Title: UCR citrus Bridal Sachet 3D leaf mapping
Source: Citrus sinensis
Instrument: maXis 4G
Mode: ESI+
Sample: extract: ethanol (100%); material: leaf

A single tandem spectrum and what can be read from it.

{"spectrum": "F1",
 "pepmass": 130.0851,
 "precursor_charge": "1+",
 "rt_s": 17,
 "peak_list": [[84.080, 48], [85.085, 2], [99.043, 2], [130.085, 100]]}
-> Ion C6H12NO2+, likely [M+H]+ of C6H11NO2; structure open.
Structure candidates for C6H11NO2 [M+H]+, most likely first: 0.11 Pipecolic acid, O=C(O)C1CCCCN1; 0.89 none of these
Assigned peaks: m/z 84.080 C5H10N+ (CH2O2 lost); m/z 99.043 C5H7O2+ (CH5N lost); m/z 130.085 precursor
